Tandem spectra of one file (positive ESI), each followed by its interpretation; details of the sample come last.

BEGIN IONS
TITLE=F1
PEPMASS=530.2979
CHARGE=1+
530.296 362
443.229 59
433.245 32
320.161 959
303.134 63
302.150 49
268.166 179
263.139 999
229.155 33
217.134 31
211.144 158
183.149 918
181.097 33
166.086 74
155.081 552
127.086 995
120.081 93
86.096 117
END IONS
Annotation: C27H40N5O6+; most likely C27H39N5O6 as [M+H]+. No structure assigned. Class: Polypeptides. Eluted at 5.2 min.
Possible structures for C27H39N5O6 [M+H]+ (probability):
- CCC(C)C(NC(=O)C1CCCN1)C(=O)NCC(=O)N1CCCC1C(=O)NC(Cc1ccccc1)C(=O)O (in silico): 0.09
- CC(C)CC(NC(=O)C1CCCN1)C(=O)NCC(=O)N1CCCC1C(=O)NC(Cc1ccccc1)C(=O)O (in silico): 0.05
- none of these: 0.86
Peak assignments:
- m/z 86.096 C5H12N+
- m/z 120.081 C8H10N+
- m/z 127.086 C6H11N2O+
- m/z 155.081 C7H11N2O2+
- m/z 166.086 C9H12NO2+
- m/z 183.149 C10H19N2O+
- m/z 211.144 C11H19N2O2+
- m/z 263.139 C14H19N2O3+
- m/z 268.166 C13H22N3O3+
- m/z 302.150 C16H20N3O3+
- m/z 303.134 C16H19N2O4+
- m/z 320.161 C16H22N3O4+
- m/z 443.229 C23H31N4O5+ (C4H9NO lost)
- m/z 530.296 C27H40N5O6+ (precursor)

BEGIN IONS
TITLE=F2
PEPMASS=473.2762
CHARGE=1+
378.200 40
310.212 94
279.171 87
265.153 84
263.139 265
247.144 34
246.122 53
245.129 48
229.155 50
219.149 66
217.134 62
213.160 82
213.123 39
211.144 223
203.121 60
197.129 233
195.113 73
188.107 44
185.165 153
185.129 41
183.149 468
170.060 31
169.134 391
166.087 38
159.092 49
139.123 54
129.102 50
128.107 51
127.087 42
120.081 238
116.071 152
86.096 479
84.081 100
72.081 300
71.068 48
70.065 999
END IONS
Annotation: C25H37N4O5+; most likely C25H36N4O5 as [M+H]+. No structure assigned. Class: Polypeptides. Eluted at 5.0 min.
Possible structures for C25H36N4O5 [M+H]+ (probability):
- CCC(C)C(N)C(=O)N1CCCC1C(=O)N1CCCC1C(=O)NC(Cc1ccccc1)C(=O)O (in silico): 0.12
- CC(C)CC(N)C(=O)N1CCCC1C(=O)N1CCCC1C(=O)NC(Cc1ccccc1)C(=O)O (in silico): 0.06
- none of these: 0.82
Peak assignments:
- m/z 70.065 C4H8N+
- m/z 72.081 C4H10N+
- m/z 84.081 C5H10N+
- m/z 86.096 C5H12N+
- m/z 116.071 C5H10NO2+
- m/z 120.081 C8H10N+
- m/z 127.087 C6H11N2O+
- m/z 128.107 C7H14NO+
- m/z 129.102 C6H13N2O+
- m/z 139.123 C8H15N2+
- m/z 159.092 C10H11N2+
- m/z 169.134 C9H17N2O+
- m/z 183.149 C10H19N2O+
- m/z 185.129 C9H17N2O2+
- m/z 185.165 C10H21N2O+
- m/z 188.107 C12H14NO+
- m/z 195.113 C10H15N2O2+
- m/z 197.129 C10H17N2O2+
- m/z 211.144 C11H19N2O2+
- m/z 213.160 C11H21N2O2+
- m/z 217.134 C13H17N2O+
- m/z 219.149 C13H19N2O+
- m/z 229.155 C11H21N2O3+
- m/z 245.129 C14H17N2O2+
- m/z 263.139 C14H19N2O3+
- m/z 279.171 C15H23N2O3+
- m/z 310.212 C16H28N3O3+

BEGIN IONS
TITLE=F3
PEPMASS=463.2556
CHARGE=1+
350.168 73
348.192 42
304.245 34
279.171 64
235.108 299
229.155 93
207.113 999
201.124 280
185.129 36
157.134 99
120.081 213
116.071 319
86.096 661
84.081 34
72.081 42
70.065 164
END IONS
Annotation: C23H35N4O6+; most likely C23H34N4O6 as [M+H]+. No structure assigned. Class: Polypeptides. Eluted at 5.4 min.
Possible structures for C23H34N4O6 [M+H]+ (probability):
- CCC(C)C(NC(=O)C(Cc1ccccc1)NC(=O)C(N)CO)C(=O)N1CCCC1C(=O)O (in silico): 0.07
- CC(C)CC(NC(=O)C(Cc1ccccc1)NC(=O)C(N)CO)C(=O)N1CCCC1C(=O)O (in silico): 0.07
- none of these: 0.86
Peak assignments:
- m/z 70.065 C4H8N+
- m/z 72.081 C4H10N+
- m/z 86.096 C5H12N+
- m/z 116.071 C5H10NO2+
- m/z 120.081 C8H10N+
- m/z 157.134 C8H17N2O+
- m/z 201.124 C9H17N2O3+
- m/z 207.113 C11H15N2O2+
- m/z 229.155 C11H21N2O3+
- m/z 235.108 C12H15N2O3+
- m/z 279.171 C15H23N2O3+
- m/z 348.192 C18H26N3O4+

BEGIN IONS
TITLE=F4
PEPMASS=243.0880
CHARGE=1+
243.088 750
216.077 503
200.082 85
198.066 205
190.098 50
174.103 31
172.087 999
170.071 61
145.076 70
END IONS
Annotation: Putatively lumichrome (C12H10N4O2, [M+H]+): Cc1cc2nc3nc(O)nc(O)c3nc2cc1C Stereochemistry is not determined. Belongs to Pteridines and derivatives. Eluted at 4.9 min.
Peak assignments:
- m/z 145.076 C9H9N2+ (C3H2N2O2 lost)
- m/z 170.071 C10H8N3+ (C2H3NO2 lost)
- m/z 172.087 C10H10N3+ (C2HNO2 lost)
- m/z 198.066 C11H8N3O+ (CH3NO lost)
- m/z 200.082 C11H10N3O+ (HNCO lost)
- m/z 216.077 C11H10N3O2+ (HCN lost)
- m/z 243.088 C12H11N4O2+ (precursor)

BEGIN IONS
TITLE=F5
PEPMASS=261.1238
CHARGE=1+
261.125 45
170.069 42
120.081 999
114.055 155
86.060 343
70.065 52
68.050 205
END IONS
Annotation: The ion is C14H17N2O3+. Class: Carboxylic acids and derivatives. Eluted at 4.4 min.
Peak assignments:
- m/z 68.050 C4H6N+
- m/z 70.065 C4H8N+
- m/z 86.060 C4H8NO+
- m/z 114.055 C5H8NO2+
- m/z 120.081 C8H10N+
- m/z 261.125 C14H17N2O3+ (precursor)

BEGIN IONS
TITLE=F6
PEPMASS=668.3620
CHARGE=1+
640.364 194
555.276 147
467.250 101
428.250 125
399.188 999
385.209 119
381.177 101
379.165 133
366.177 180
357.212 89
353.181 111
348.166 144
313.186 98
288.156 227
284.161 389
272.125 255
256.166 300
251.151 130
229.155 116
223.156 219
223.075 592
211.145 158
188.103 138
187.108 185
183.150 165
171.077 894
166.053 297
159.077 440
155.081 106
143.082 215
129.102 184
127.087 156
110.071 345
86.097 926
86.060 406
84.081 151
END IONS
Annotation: C30H50N7O10+; most likely C30H49N7O10 as [M+H]+. No structure assigned. Class: Carboxylic acids and derivatives. Eluted at 5.2 min.
Peak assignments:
- m/z 84.081 C5H10N+
- m/z 86.060 C4H8NO+
- m/z 86.097 C5H12N+
- m/z 110.071 C5H8N3+
- m/z 127.087 C6H11N2O+
- m/z 129.102 C6H13N2O+
- m/z 143.082 C6H11N2O2+
- m/z 155.081 C7H11N2O2+
- m/z 159.077 C6H11N2O3+
- m/z 166.053 C11H6N2+•
- m/z 171.077 C7H11N2O3+
- m/z 183.150 C10H19N2O+
- m/z 187.108 C8H15N2O3+
- m/z 188.103 C7H14N3O3+
- m/z 211.145 C11H19N2O2+
- m/z 223.075 C15H11O2+
- m/z 223.156 C11H19N4O+
- m/z 229.155 C11H21N2O3+
- m/z 251.151 C12H19N4O2+
- m/z 256.166 C12H22N3O3+
- m/z 385.209 C17H29N4O6+
- m/z 399.188 C17H27N4O7+
- m/z 467.250 C22H35N4O7+
- m/z 555.276 C24H39N6O9+

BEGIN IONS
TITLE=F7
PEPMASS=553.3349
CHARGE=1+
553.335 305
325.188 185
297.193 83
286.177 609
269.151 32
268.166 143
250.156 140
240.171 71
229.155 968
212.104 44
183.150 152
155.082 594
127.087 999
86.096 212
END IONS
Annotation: C26H45N6O7+; most likely C26H44N6O7 as [M+H]+. No structure assigned. Class: Polypeptides. Eluted at 4.2 min.
Peak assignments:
- m/z 86.096 C5H12N+
- m/z 127.087 C6H11N2O+
- m/z 155.082 C7H11N2O2+
- m/z 183.150 C10H19N2O+
- m/z 212.104 C9H14N3O3+
- m/z 229.155 C11H21N2O3+
- m/z 240.171 C12H22N3O2+
- m/z 250.156 C13H20N3O2+
- m/z 268.166 C13H22N3O3+
- m/z 286.177 C13H24N3O4+
- m/z 297.193 C14H25N4O3+
- m/z 325.188 C15H25N4O4+
- m/z 553.335 C26H45N6O7+ (precursor)

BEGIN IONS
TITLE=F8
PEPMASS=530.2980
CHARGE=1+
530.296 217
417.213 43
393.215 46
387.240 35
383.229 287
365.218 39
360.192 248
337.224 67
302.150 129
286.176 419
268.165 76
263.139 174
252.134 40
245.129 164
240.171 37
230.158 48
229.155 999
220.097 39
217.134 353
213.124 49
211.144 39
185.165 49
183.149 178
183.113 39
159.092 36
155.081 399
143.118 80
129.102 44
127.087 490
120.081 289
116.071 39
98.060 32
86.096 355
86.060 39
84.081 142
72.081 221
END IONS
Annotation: C27H40N5O6+; most likely C27H39N5O6 as [M+H]+. No structure assigned. Class: Polypeptides. Eluted at 4.6 min.
Possible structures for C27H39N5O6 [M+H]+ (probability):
- CCC(C)C(NC(=O)C1CCCN1C(=O)CNC(=O)C1CCCN1C(=O)C(N)Cc1ccccc1)C(=O)O: 0.30
- CC(C)CC(NC(=O)C1CCCN1C(=O)CNC(=O)C1CCCN1C(=O)C(N)Cc1ccccc1)C(=O)O (in silico): 0.07
- none of these: 0.63
Peak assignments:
- m/z 72.081 C4H10N+
- m/z 84.081 C5H10N+
- m/z 86.096 C5H12N+
- m/z 120.081 C8H10N+
- m/z 127.087 C6H11N2O+
- m/z 129.102 C6H13N2O+
- m/z 143.118 C7H15N2O+
- m/z 155.081 C7H11N2O2+
- m/z 183.149 C10H19N2O+
- m/z 185.165 C10H21N2O+
- m/z 213.124 C10H17N2O3+
- m/z 217.134 C13H17N2O+
- m/z 229.155 C11H21N2O3+
- m/z 245.129 C14H17N2O2+
- m/z 252.134 C12H18N3O3+
- m/z 263.139 C14H19N2O3+
- m/z 268.165 C13H22N3O3+
- m/z 286.176 C13H24N3O4+
- m/z 302.150 C16H20N3O3+
- m/z 337.224 C17H29N4O3+
- m/z 360.192 C19H26N3O4+
- m/z 383.229 C18H31N4O5+
- m/z 393.215 C19H29N4O5+
- m/z 417.213 C21H29N4O5+
- m/z 530.296 C27H40N5O6+ (precursor)

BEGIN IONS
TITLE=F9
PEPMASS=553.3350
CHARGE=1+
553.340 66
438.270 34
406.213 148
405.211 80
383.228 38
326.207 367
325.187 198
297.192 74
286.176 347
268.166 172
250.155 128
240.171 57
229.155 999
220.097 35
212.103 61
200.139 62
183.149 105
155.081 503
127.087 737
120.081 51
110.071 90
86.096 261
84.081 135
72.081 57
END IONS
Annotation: C26H45N6O7+; most likely C26H44N6O7 as [M+H]+. No structure assigned. Class: Polypeptides. Eluted at 4.8 min.
Peak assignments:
- m/z 72.081 C4H10N+
- m/z 84.081 C5H10N+
- m/z 86.096 C5H12N+
- m/z 110.071 C5H8N3+
- m/z 120.081 C8H10N+
- m/z 127.087 C6H11N2O+
- m/z 155.081 C7H11N2O2+
- m/z 183.149 C10H19N2O+
- m/z 200.139 C9H18N3O2+
- m/z 212.103 C9H14N3O3+
- m/z 229.155 C11H21N2O3+
- m/z 240.171 C12H22N3O2+
- m/z 250.155 C13H20N3O2+
- m/z 268.166 C13H22N3O3+
- m/z 286.176 C13H24N3O4+
- m/z 325.187 C15H25N4O4+
- m/z 326.207 C16H28N3O4+
- m/z 405.211 C15H29N6O7+
- m/z 406.213 C24H28N3O3+
- m/z 553.340 C26H45N6O7+ (precursor)

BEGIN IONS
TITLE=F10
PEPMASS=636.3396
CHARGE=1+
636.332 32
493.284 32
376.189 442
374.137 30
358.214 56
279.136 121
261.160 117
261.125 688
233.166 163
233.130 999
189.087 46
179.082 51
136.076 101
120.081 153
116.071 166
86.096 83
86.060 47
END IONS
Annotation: C34H46N5O7+; most likely C34H45N5O7 as [M+H]+. No structure assigned. Eluted at 4.9 min.
Possible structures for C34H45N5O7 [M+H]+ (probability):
- CC(C)CC(NC(=O)C(N)Cc1ccccc1)C(=O)N1CCCC1C(=O)NC(Cc1ccc(O)cc1)C(=O)N1CCCC1C(=O)O (in silico): 0.06
- CCC(C)C(NC(=O)C(N)Cc1ccccc1)C(=O)N1CCCC1C(=O)NC(Cc1ccc(O)cc1)C(=O)N1CCCC1C(=O)O (in silico): 0.05
- none of these: 0.89
Peak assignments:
- m/z 86.060 C4H8NO+
- m/z 86.096 C5H12N+
- m/z 116.071 C5H10NO2+
- m/z 120.081 C8H10N+
- m/z 136.076 C8H10NO+
- m/z 179.082 C9H11N2O2+
- m/z 189.087 C7H13N2O4+
- m/z 233.130 C13H17N2O2+
- m/z 233.166 C14H21N2O+
- m/z 261.125 C14H17N2O3+
- m/z 261.160 C15H21N2O2+
- m/z 279.136 C17H17N3O+•
- m/z 636.332 C34H46N5O7+ (precursor)

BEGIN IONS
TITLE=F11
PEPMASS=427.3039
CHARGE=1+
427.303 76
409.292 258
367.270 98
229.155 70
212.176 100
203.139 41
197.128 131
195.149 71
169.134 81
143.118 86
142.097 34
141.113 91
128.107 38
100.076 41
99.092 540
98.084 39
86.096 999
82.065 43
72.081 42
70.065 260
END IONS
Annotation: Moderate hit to leupeptin, C(CN=C(N)N)CC(C=O)NC(=O)C(CC(C)C)NC(=O)C(CC(C)C)NC(C)=O; C20H38N6O4 as [M+H]+. The formula is firmer than the structure. Class: Carboxylic acids and derivatives. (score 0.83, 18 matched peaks). Eluted at 4.6 min.
Peak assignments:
- m/z 70.065 C4H8N+
- m/z 82.065 C5H8N+
- m/z 86.096 C5H12N+
- m/z 99.092 C5H11N2+
- m/z 100.076 C5H10NO+
- m/z 128.107 C7H14NO+
- m/z 141.113 C6H13N4+
- m/z 142.097 C6H12N3O+
- m/z 195.149 C11H19N2O+
- m/z 212.176 C11H22N3O+
- m/z 367.270 C19H35N4O3+ (CH4N2O lost)
- m/z 409.292 C20H37N6O3+ (H2O lost)
- m/z 427.303 C20H39N6O4+ (precursor)

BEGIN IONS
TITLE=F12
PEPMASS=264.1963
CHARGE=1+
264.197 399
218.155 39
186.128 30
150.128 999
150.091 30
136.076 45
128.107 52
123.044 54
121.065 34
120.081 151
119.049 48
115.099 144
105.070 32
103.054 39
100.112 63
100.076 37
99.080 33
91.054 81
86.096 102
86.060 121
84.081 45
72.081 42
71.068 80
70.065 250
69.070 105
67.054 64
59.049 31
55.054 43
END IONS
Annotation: The ion is C16H26NO2+. Eluted at 5.4 min.
Peak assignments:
- m/z 55.054 C4H7+
- m/z 67.054 C5H7+
- m/z 69.070 C5H9+
- m/z 70.065 C4H8N+
- m/z 72.081 C4H10N+
- m/z 84.081 C5H10N+
- m/z 86.060 C4H8NO+
- m/z 86.096 C5H12N+
- m/z 91.054 C7H7+
- m/z 100.112 C6H14N+
- m/z 119.049 C8H7O+
- m/z 120.081 C8H10N+
- m/z 123.044 C7H7O2+
- m/z 128.107 C7H14NO+
- m/z 136.076 C8H10NO+
- m/z 150.128 C10H16N+
- m/z 264.197 C16H26NO2+ (precursor)

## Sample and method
Sample origin: Burkholderia
MS platform: Orbitrap ID-X
Method: Orbitrap ID-X LC-MS/MS
Extract: butanol
Medium: 2S4G
Data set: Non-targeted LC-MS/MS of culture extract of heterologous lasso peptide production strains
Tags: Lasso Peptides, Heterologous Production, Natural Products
